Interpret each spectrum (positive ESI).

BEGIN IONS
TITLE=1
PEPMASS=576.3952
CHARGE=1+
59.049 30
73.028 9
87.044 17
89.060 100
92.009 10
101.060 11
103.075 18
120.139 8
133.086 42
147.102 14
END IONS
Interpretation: C26H58NO12+; most likely C26H54O12 as [M+NH4]+. No structure assigned. Class: Organooxygen compounds. Observed at 2.6 min. Energy setting: 30.
Peaks:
- 147.102 C7H15O3+
- 133.086 C6H13O3+
- 103.075 C5H11O2+
- 101.060 C5H9O2+
- 89.060 C4H9O2+
- 87.044 C4H7O2+
- 73.028 C3H5O2+
- 59.049 C3H7O+
Chance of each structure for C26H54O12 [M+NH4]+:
- COCCOCCOCCOCCOCCOCCOCCOCCOCCOCCOCCOC(C)C 21%
- CCCOCCOCCOCCOCCOCCOCCOCCOCCOCCOCCOCCOC 9%
- CCCOCCOCCOCCOCC(COCCOCCOCCOC)OCCOCCOCCOC 4%
- not listed 66%

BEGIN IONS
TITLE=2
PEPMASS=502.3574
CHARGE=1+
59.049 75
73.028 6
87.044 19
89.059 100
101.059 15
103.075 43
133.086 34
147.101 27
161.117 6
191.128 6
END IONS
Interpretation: C23H52NO10+; most likely C23H48O10 as [M+NH4]+. No structure assigned. Class: Organooxygen compounds. Observed at 2.7 min. Energy setting: 30.
Peaks:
- 191.128 C9H19O4+
- 161.117 C8H17O3+
- 147.101 C7H15O3+
- 133.086 C6H13O3+
- 103.075 C5H11O2+
- 101.059 C5H9O2+
- 89.059 C4H9O2+
- 87.044 C4H7O2+
- 73.028 C3H5O2+
- 59.049 C3H7O+
Chance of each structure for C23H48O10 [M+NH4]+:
- CCCCOCCOCCOCCOCCOCCOCCOCCOCCOCCOC 20%
- not listed 80%

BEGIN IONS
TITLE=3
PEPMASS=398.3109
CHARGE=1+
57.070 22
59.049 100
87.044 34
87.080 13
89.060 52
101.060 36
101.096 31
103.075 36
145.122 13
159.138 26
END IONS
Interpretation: C19H44NO7+; most likely C19H40O7 as [M+NH4]+. No structure assigned. Class: Organooxygen compounds. Observed at 2.9 min. Energy setting: 30.
Peaks:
- 159.138 C9H19O2+
- 145.122 C8H17O2+
- 103.075 C5H11O2+
- 101.096 C6H13O+
- 101.060 C5H9O2+
- 89.060 C4H9O2+
- 87.080 C5H11O+
- 87.044 C4H7O2+
- 59.049 C3H7O+
- 57.070 C4H9+
Chance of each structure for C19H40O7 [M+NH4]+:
- CCCCOCCOCCOCCOCCOCCOCCOCCC 11%
- not listed 89%

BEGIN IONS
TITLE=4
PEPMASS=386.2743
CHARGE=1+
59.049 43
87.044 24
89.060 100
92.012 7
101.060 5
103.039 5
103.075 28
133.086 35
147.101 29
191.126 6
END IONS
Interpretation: C17H40NO8+; most likely C17H36O8 as [M+NH4]+. No structure assigned. Class: Organooxygen compounds. Observed at 2.6 min. Energy setting: 30.
Peaks:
- 147.101 C7H15O3+
- 133.086 C6H13O3+
- 103.075 C5H11O2+
- 103.039 C4H7O3+
- 101.060 C5H9O2+
- 89.060 C4H9O2+
- 87.044 C4H7O2+
- 59.049 C3H7O+

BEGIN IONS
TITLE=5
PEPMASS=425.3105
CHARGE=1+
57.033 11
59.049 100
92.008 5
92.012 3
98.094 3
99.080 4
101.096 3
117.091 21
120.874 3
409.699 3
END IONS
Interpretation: Best structure, with high confidence: PPG (7), CC(O)COC(C)COC(C)COC(C)COC(C)COC(C)COC(C)CO (C21H44O8, [M+H]+). Class: Organooxygen compounds. Observed at 2.9 min. Energy setting: 30.
Peaks:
- 117.091 C6H13O2+
- 99.080 C6H11O+
- 59.049 C3H7O+
- 57.033 C3H5O+
Chance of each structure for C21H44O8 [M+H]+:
- PPG (7), CC(O)COC(C)COC(C)COC(C)COC(C)COC(C)COC(C)CO 95%
- not listed 5%

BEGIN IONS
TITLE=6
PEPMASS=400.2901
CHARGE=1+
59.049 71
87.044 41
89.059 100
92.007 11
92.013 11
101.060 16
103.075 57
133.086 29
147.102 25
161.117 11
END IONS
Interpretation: C18H42NO8+; most likely C18H38O8 as [M+NH4]+. No structure assigned. Class: Organooxygen compounds. Observed at 2.6 min. Energy setting: 30.
Peaks:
- 161.117 C8H17O3+
- 147.102 C7H15O3+
- 133.086 C6H13O3+
- 103.075 C5H11O2+
- 101.060 C5H9O2+
- 89.059 C4H9O2+
- 87.044 C4H7O2+
- 59.049 C3H7O+

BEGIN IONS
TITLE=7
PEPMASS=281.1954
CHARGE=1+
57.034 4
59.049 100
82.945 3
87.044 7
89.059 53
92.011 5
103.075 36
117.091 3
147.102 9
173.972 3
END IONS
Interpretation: C13H29O6+; most likely C13H28O6 as [M+H]+. No structure assigned. Class: Organooxygen compounds. Observed at 2.6 min. Energy setting: 30.
Peaks:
- 147.102 C7H15O3+ loss of C6H14O3
- 103.075 C5H11O2+ loss of C8H18O4
- 89.059 C4H9O2+ loss of C9H20O4
- 87.044 C4H7O2+ loss of C9H22O4
- 59.049 C3H7O+

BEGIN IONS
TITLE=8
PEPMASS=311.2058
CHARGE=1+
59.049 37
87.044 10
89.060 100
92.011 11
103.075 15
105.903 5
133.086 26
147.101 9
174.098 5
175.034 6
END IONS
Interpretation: C14H31O7+; most likely C14H30O7 as [M+H]+. No structure assigned. Class: Organooxygen compounds. Observed at 2.5 min. Energy setting: 30.
Peaks:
- 147.101 C7H15O3+ loss of C7H16O4
- 133.086 C6H13O3+ loss of C8H18O4
- 103.075 C5H11O2+
- 89.060 C4H9O2+
- 87.044 C4H7O2+
- 59.049 C3H7O+
Chance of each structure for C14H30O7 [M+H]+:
- CC(O)COC(C)COCCOCCOCCOCCO (in silico) 8%
- CC(CO)OCC(C)OCCOCCOCCOCCO (in silico) 7%
- CC(O)COCCOCCOCCOCCOCC(C)O (in silico) 3%
- not listed 82%

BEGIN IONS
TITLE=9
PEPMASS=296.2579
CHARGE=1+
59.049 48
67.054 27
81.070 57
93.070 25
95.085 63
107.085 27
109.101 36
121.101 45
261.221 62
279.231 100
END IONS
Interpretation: C18H34NO2+; most likely C18H30O2 as [M+NH4]+. No structure assigned. Observed at 3.0 min. Energy setting: 30.
Peaks:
- 279.231 C18H31O2+ loss of NH3
- 261.221 C18H29O+ loss of H2O + NH3
- 121.101 C9H13+ loss of C9H21NO2
- 109.101 C8H13+ loss of C10H21NO2
- 107.085 C8H11+ loss of C10H23NO2
- 95.085 C7H11+
- 93.070 C7H9+
- 81.070 C6H9+
- 67.054 C5H7+
- 59.049 C3H7O+

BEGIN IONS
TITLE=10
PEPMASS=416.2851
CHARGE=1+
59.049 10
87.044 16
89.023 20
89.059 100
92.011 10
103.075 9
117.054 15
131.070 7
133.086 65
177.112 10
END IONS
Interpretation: C18H42NO9+; most likely C18H38O9 as [M+NH4]+. No structure assigned. Observed at 2.5 min. Energy setting: 30.
Peaks:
- 177.112 C8H17O4+
- 133.086 C6H13O3+
- 131.070 C6H11O3+
- 117.054 C5H9O3+
- 103.075 C5H11O2+
- 89.059 C4H9O2+
- 89.023 C3H5O3+
- 87.044 C4H7O2+
- 59.049 C3H7O+

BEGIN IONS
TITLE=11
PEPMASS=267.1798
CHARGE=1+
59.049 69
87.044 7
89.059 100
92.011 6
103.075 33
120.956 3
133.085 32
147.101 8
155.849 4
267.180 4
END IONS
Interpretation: C12H27O6+; most likely C12H26O6 as [M+H]+. No structure assigned. Class: Organooxygen compounds. Observed at 2.5 min. Energy setting: 30.
Peaks:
- 267.180 C12H27O6+ (precursor)
- 147.101 C7H15O3+ loss of C5H12O3
- 133.085 C6H13O3+ loss of C6H14O3
- 103.075 C5H11O2+ loss of C7H16O4
- 89.059 C4H9O2+ loss of C8H18O4
- 87.044 C4H7O2+ loss of C8H20O4
- 59.049 C3H7O+
Chance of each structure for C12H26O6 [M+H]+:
- CC(O)COCCOCCOCCOCC(C)O 8%
- CC(CO)OCCOCCOCCOC(C)CO 5%
- OCCCOCCOCCOCCOCCCO 5%
- CC(CO)OCC(C)OCCOCCOCCO (in silico) 4%
- CC(O)COC(C)COCCOCCOCCO (in silico) 3%
- not listed 75%

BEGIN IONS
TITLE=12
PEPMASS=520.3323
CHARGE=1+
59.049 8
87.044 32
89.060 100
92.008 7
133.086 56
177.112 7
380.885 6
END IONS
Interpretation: Best structure, with high confidence: undecaethylene glycol, OCCOCCOCCOCCOCCOCCOCCOCCOCCOCCOCCO (C22H46O12, [M+NH4]+). Class: Organooxygen compounds. Observed at 2.5 min. Energy setting: 30.
Peaks:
- 177.112 C8H17O4+
- 133.086 C6H13O3+
- 89.060 C4H9O2+
- 87.044 C4H7O2+
- 59.049 C3H7O+
Chance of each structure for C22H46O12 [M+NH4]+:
- undecaethylene glycol, OCCOCCOCCOCCOCCOCCOCCOCCOCCOCCOCCO 94%
- not listed 6%

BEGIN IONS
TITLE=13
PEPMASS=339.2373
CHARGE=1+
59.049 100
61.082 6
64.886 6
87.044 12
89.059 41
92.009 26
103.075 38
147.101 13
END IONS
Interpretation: C16H35O7+; most likely C16H34O7 as [M+H]+. No structure assigned. Class: Organooxygen compounds. Observed at 2.6 min. Energy setting: 30.
Peaks:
- 147.101 C7H15O3+ loss of C9H20O4
- 103.075 C5H11O2+
- 89.059 C4H9O2+
- 87.044 C4H7O2+
- 59.049 C3H7O+

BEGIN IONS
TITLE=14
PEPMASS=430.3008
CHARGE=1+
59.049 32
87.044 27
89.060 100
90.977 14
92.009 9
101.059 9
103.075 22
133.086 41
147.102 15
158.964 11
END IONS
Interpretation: C19H44NO9+; most likely C19H40O9 as [M+NH4]+. No structure assigned. Class: Organooxygen compounds. Observed at 2.5 min. Energy setting: 30.
Peaks:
- 147.102 C7H15O3+
- 133.086 C6H13O3+
- 103.075 C5H11O2+
- 101.059 C5H9O2+
- 89.060 C4H9O2+
- 87.044 C4H7O2+
- 59.049 C3H7O+

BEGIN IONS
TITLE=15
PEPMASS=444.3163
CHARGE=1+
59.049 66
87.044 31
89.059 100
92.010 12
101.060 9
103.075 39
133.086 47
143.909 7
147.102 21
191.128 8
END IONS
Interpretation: C20H46NO9+; most likely C20H42O9 as [M+NH4]+. No structure assigned. Class: Organooxygen compounds. Observed at 2.6 min. Energy setting: 30.
Peaks:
- 147.102 C7H15O3+
- 133.086 C6H13O3+
- 103.075 C5H11O2+
- 101.060 C5H9O2+
- 89.059 C4H9O2+
- 87.044 C4H7O2+
- 59.049 C3H7O+

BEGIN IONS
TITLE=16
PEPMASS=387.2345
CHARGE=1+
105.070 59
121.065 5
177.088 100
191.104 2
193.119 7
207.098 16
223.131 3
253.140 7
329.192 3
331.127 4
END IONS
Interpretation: Composition C16H31N6O5+; not identified further. This ion alone may not settle the call. Observed at 2.9 min. Energy setting: 30.
Peaks:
- 253.140 C10H17N6O2+ loss of C6H14O3
- 193.119 C8H13N6+ loss of C8H18O5
- 177.088 C7H9N6+
- 121.065 C8H9O+
- 105.070 C8H9+

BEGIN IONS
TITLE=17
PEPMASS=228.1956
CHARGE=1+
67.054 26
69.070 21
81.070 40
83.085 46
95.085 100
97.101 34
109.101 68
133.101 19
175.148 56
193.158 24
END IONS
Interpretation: Composition C13H26NO2+; not identified further. Class: Fatty Acyls. Observed at 3.0 min. Energy setting: 30.
Peaks:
- 193.158 C13H21O+ loss of H2O + NH3
- 175.148 C13H19+ loss of 2 H2O + NH3
- 133.101 C10H13+ loss of C3H13NO2
- 109.101 C8H13+ loss of C5H13NO2
- 97.101 C7H13+ loss of C6H13NO2
- 95.085 C7H11+ loss of C6H15NO2
- 83.085 C6H11+ loss of C7H15NO2
- 81.070 C6H9+ loss of C7H17NO2
- 69.070 C5H9+ loss of C8H17NO2
- 67.054 C5H7+ loss of C8H19NO2

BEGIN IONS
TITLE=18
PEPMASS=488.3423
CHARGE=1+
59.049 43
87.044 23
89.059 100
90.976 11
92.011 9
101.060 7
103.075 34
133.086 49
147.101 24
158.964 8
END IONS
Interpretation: C22H50NO10+; most likely C22H46O10 as [M+NH4]+. No structure assigned. Class: Organooxygen compounds. Observed at 2.6 min. Energy setting: 30.
Peaks:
- 147.101 C7H15O3+
- 133.086 C6H13O3+
- 103.075 C5H11O2+
- 101.060 C5H9O2+
- 89.059 C4H9O2+
- 87.044 C4H7O2+
- 59.049 C3H7O+
Chance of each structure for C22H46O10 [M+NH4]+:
- CCCOCCOCCOCCOCCOCCOCCOCCOCCOCCOC 28%
- COCCOCCOCCOCCOCCOCCOCCOCCOCCOC(C)C 11%
- not listed 61%

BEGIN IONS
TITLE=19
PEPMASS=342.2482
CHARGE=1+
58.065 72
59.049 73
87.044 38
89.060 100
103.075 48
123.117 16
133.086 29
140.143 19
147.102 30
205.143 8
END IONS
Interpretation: Composition C15H36NO7+; not identified further. Class: Organooxygen compounds. Observed at 2.5 min. Energy setting: 30.
Peaks:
- 147.102 C7H15O3+ loss of C8H21NO4
- 133.086 C6H13O3+
- 123.117 C9H15+
- 103.075 C5H11O2+
- 89.060 C4H9O2+
- 87.044 C4H7O2+
- 59.049 C3H7O+

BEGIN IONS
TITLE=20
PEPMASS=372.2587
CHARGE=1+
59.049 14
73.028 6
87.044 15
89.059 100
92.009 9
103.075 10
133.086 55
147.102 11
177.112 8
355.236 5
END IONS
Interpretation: C16H38NO8+; most likely C16H34O8 as [M+NH4]+. No structure assigned. Class: Organooxygen compounds. Observed at 2.5 min. Energy setting: 30.
Peaks:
- 177.112 C8H17O4+ loss of C8H21NO4
- 147.102 C7H15O3+
- 133.086 C6H13O3+
- 103.075 C5H11O2+
- 89.059 C4H9O2+
- 87.044 C4H7O2+
- 73.028 C3H5O2+
- 59.049 C3H7O+
Chance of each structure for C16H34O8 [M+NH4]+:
- COCCOCCOCCOCCOCCOCCOCCOC 8%
- CC(O)COC(C)COCCOCCOCCOCCOCCO (in silico) 6%
- OCCCOCCOCCOCCOCCOCCOCCCO 4%
- not listed 82%

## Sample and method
Organism or sample type: Mus musculus
MS platform: Thermo Q Exactive Orbitrap
This injection: genotype: Bckdha knockout; cobalamin: 500 nM; material: differentiated adipocytes (cultured cells); dose: 100 uM; strain: 3T3-L1; treatment: iso-FA 16:0[D7] tracer; time: 96 h
Project: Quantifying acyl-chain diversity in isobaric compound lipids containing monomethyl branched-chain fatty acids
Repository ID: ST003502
